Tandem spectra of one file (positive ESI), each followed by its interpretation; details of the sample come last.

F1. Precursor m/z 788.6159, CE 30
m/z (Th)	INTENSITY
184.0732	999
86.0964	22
Ion C44H87NO8P+, likely [M+H]+ of C44H86NO8P; structure open. Retention time: 15.7 min.
Assigned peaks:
m/z 184.0732 C5H15NO4P+

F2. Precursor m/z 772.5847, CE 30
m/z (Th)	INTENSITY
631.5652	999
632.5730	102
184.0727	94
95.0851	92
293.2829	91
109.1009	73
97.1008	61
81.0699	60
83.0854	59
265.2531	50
Composition C43H83NO8P+; not identified further. Retention time: 15.7 min.
Assigned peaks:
m/z 632.5730 C37H79NO4P+ (loss of C6H4O4)
m/z 631.5652 C41H75O4+ (loss of C2H8NO4P)
m/z 293.2829 C20H37O+
m/z 265.2531 C18H33O+
m/z 184.0727 C5H15NO4P+
m/z 109.1009 C8H13+
m/z 97.1008 C7H13+
m/z 95.0851 C7H11+
m/z 83.0854 C6H11+
m/z 81.0699 C6H9+

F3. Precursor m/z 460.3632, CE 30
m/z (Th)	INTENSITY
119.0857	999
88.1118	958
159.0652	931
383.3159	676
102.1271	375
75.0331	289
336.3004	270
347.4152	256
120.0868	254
Composition C25H50NO6+; not identified further. Retention time: 15.6 min.
Assigned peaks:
m/z 383.3159 C23H43O4+ (loss of C2H7NO2)
m/z 159.0652 C7H11O4+
m/z 119.0857 C9H11+

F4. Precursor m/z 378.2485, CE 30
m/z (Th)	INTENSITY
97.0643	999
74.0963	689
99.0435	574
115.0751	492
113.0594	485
Composition C18H36NO7+; not identified further. Retention time: 15.7 min.
Assigned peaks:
m/z 115.0751 C6H11O2+
m/z 113.0594 C6H9O2+
m/z 99.0435 C5H7O2+
m/z 97.0643 C6H9O+
m/z 74.0963 C4H12N+

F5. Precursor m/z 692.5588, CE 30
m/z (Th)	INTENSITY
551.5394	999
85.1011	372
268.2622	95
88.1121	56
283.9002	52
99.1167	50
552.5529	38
Composition C38H79NO7P+; not identified further. Retention time: 15.7 min.
Assigned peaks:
m/z 551.5394 C36H71O3+ (loss of C2H8NO4P)
m/z 268.2622 C17H34NO+
m/z 99.1167 C7H15+
m/z 88.1121 C5H14N+
m/z 85.1011 C6H13+

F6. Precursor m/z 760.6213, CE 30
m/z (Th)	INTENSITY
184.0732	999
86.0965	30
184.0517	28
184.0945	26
Level 3: PC O-35:1 | C43H86NO7P | [M+H]+. Retention time: 15.7 min.
Assigned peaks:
m/z 184.0732 C5H15NO4P+

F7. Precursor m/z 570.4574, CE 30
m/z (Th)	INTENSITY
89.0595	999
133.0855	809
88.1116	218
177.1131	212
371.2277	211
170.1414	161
Composition C29H64NO9+; not identified further. Retention time: 15.7 min.
Assigned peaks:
m/z 371.2277 C16H35O9+ (loss of C13H29N)
m/z 133.0855 C6H13O3+
m/z 89.0595 C4H9O2+

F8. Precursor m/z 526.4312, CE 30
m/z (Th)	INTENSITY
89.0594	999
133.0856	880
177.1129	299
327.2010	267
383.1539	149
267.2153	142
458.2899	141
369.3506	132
Ion C27H60NO8+, likely [M+NH4]+ of C27H56O8; structure open. Retention time: 15.7 min.
Possible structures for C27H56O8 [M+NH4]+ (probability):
0.19 CCCCCCCCCCCCCOCCOCCOCCOCCOCCOCCOCCO
0.10 CCCCCCCCCCCC(C)OCCOCCOCCOCCOCCOCCOCCO (in silico)
0.71 none of these
Assigned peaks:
m/z 327.2010 C14H31O8+ (loss of C13H29N)

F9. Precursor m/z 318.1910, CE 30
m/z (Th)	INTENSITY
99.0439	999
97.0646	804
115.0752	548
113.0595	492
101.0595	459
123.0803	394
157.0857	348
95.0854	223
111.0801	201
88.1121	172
Composition C15H28NO6+; not identified further. Retention time: 15.7 min.
Assigned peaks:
m/z 157.0857 C8H13O3+ (loss of C7H15NO3)
m/z 123.0803 C8H11O+ (loss of C7H17NO5)
m/z 115.0752 C6H11O2+
m/z 113.0595 C6H9O2+
m/z 111.0801 C7H11O+
m/z 101.0595 C5H9O2+
m/z 99.0439 C5H7O2+
m/z 97.0646 C6H9O+
m/z 95.0854 C7H11+

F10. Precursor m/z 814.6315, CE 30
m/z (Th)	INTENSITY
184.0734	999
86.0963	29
Ion C46H89NO8P+, likely [M+H]+ of C46H88NO8P; structure open. Retention time: 15.7 min.
Assigned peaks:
m/z 184.0734 C5H15NO4P+

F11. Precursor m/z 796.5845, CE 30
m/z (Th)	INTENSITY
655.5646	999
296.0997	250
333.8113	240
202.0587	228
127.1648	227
[M+H]+ of PE 40:4, C45H82NO8P (rule-based lipid annotation). Retention time: 15.7 min.
Assigned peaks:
m/z 655.5646 C43H75O4+ (loss of C2H8NO4P)

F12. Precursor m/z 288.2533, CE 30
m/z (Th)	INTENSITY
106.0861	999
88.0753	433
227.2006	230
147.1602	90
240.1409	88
[M+H]+ of C16H33NO3: Lauryl diethanolamide, CCCCCCCCCCCC(=O)N(CCO)CCO, or an isomer much like it. Likely class: Fatty Acyls. Retention time: 15.7 min.
Possible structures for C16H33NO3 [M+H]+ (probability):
0.16 Lauryl diethanolamide, CCCCCCCCCCCC(=O)N(CCO)CCO
0.84 none of these
Assigned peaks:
m/z 227.2006 C14H27O2+ (loss of C2H7NO)
m/z 106.0861 C4H12NO2+ (loss of C12H22O)
m/z 88.0753 C4H10NO+

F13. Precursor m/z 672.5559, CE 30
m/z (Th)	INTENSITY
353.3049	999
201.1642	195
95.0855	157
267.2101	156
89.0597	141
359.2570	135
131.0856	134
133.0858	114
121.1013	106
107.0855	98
Composition C42H74NO5+; not identified further. Retention time: 15.7 min.
Assigned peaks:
m/z 359.2570 C23H35O3+
m/z 353.3049 C22H41O3+
m/z 267.2101 C20H27+
m/z 201.1642 C15H21+
m/z 131.0856 C10H11+
m/z 121.1013 C9H13+
m/z 107.0855 C8H11+
m/z 95.0855 C7H11+

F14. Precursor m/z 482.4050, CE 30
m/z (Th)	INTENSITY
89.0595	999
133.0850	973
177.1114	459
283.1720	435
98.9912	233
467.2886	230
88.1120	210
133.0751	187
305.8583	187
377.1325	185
Composition C25H56NO7+; not identified further. Retention time: 15.7 min.

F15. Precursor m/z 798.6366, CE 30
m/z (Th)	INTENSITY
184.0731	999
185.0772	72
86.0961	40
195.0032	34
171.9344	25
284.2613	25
Level 3: PC O-38:3 | C46H88NO7P | [M+H]+. Retention time: 15.7 min.
Assigned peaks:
m/z 184.0731 C5H15NO4P+

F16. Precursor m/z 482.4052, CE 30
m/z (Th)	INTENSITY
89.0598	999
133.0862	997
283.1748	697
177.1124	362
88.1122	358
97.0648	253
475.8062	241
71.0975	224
Composition C25H56NO7+; not identified further. Likely class: Organooxygen compounds. Retention time: 15.6 min.
Assigned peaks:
m/z 283.1748 C12H27O7+ (loss of C13H29N)
m/z 97.0648 C6H9O+

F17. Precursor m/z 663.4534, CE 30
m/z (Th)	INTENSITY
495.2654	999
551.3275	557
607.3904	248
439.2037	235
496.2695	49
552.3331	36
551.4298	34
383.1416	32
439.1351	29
Putatively Tris(2,4-di-tert-butylphenyl)phosphate (C42H63O4P, [M+H]+): CC(C)(C)c1ccc(OP(=O)(Oc2ccc(C(C)(C)C)cc2C(C)(C)C)Oc2ccc(C(C)(C)C)cc2C(C)(C)C)c(C(C)(C)C)c1. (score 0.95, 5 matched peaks). Retention time: 15.7 min.
Assigned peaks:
m/z 607.3904 C38H56O4P+ (loss of C4H8)
m/z 551.3275 C34H48O4P+ (loss of C8H16)
m/z 495.2654 C30H40O4P+ (loss of C12H24)
m/z 439.2037 C26H32O4P+

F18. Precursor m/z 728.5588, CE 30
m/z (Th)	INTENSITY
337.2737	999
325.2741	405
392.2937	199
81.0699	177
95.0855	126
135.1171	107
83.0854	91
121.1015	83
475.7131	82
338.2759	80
Composition C41H79NO7P+; not identified further. Likely class: Glycerophospholipids. Retention time: 15.7 min.
Assigned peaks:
m/z 392.2937 C27H38NO+
m/z 337.2737 C21H37O3+
m/z 325.2741 C20H37O3+
m/z 135.1171 C10H15+
m/z 121.1015 C9H13+
m/z 95.0855 C7H11+
m/z 83.0854 C6H11+
m/z 81.0699 C6H9+

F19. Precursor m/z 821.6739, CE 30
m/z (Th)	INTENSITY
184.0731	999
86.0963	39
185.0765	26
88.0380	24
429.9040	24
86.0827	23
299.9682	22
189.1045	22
Composition C45H94N2O8P+; not identified further. Likely class: Glycerophospholipids. Retention time: 15.7 min.
Assigned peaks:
m/z 184.0731 C5H15NO4P+

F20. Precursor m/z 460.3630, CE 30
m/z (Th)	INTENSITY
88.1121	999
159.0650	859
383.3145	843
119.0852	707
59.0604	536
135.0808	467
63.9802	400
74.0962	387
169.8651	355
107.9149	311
Composition C25H50NO6+; not identified further. Retention time: 15.7 min.
Assigned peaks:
m/z 383.3145 C23H43O4+ (loss of C2H7NO2)
m/z 159.0650 C7H11O4+
m/z 135.0808 C9H11O+
m/z 119.0852 C9H11+

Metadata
Organism or sample type: Caenorhabditis elegans
MS platform: Thermo Orbitrap ID-X Tribrid
Method: positive mode lipidomics, C18
Time: day 1 adult
Genotype: osm-8(dr170) mutant
Medium: NGM plates with OP50, 51 mM NaCl
Material: whole worms (day 1 adults)
Sample metadata: sample source: C.Elegans tissue
Project: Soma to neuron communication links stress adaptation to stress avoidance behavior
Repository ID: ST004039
